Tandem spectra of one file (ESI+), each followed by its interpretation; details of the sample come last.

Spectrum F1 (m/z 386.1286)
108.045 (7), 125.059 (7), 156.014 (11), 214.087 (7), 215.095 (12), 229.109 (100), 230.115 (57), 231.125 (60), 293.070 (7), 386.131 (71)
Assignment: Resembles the [M+H]+ spectrum of Sulfapyrazole (Cc1cc(NS(=O)(=O)c2ccc(N)cc2)n(-c2ccccc2)n1, m/z 329.1067); the precursor differs by +C2H3NO. (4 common, 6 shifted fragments) Ion C18H20N5O3S+, neutral C18H19N5O3S. The scaffold is a hypothesis. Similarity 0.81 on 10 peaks. RT = 5.3 min.
Annotated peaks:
108.045 = C6H6NO+
229.109 = C12H13N4O+ loss of C6H7NO2S
230.115 = C14H16NO2+ loss of C4H4N4OS
231.125 = C12H15N4O+ loss of C6H5NO2S
386.131 = precursor

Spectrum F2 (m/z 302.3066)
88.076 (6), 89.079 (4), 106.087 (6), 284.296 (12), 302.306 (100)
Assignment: Likely formula C18H39NO2 ([M+H]+, ion C18H40NO2+). RT = 5.9 min.
Candidates, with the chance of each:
2,2'-(Tetradecylimino)diethanol, CCCCCCCCCCCCCCN(CCO)CCO as [M+H]+ 0.12
stearic acid, CCCCCCCCCCCCCCCCCC(=O)O as [M+NH4]+ 0.06
not listed 0.82
Annotated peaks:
88.076 = C4H10NO+
106.087 = C4H12NO2+ loss of C14H28
284.296 = C18H38NO+ loss of H2O
302.306 = precursor

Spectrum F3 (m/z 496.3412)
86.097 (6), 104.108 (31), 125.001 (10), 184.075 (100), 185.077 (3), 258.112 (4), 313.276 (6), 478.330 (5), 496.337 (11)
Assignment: Fragments are those of a lysophosphatidylcholine. Mass fits LPC 16:0, C24H50NO7P, as [M+H]+. Branching and the place of the chain on the backbone are not determined. RT = 6.4 min.
Annotated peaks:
86.097 = C5H12N+
104.108 = C5H14NO+
125.001 = C2H6O4P+
313.276 = C19H37O3+ loss of C5H14NO4P
478.330 = C24H49NO6P+ loss of H2O
496.337 = precursor

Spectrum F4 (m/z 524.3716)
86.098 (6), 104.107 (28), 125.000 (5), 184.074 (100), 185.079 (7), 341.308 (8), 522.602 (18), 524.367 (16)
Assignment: LPC 18:0, C26H54NO7P, [M+H]+; lysophosphatidylcholine by its class-specific fragments. RT = 7.1 min.
Annotated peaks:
86.098 = C5H12N+
104.107 = C5H14NO+
125.000 = C2H6O4P+
524.367 = precursor

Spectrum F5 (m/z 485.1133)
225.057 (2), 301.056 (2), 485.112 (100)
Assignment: Composition C23H21F3N2NaO3S+; not identified further. Another ion of the same compound would help confirm this. RT = 7.7 min

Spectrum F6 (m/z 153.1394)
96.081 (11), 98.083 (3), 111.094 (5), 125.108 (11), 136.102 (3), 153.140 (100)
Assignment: Composition C9H17N2+; not identified further. Class: Azepanes. RT = 12.2 min.
Annotated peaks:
96.081 = C6H10N+ loss of C3H7N
111.094 = C6H11N2+ loss of C3H6
125.108 = C7H13N2+ loss of C2H4
153.140 = precursor

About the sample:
Mass spectrometer: impact
Run type: blank
Method: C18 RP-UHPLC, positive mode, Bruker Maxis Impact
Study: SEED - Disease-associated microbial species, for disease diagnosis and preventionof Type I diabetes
Tags: SEED Grants, GNPS, Metabolomics, Type 1 Diabetes
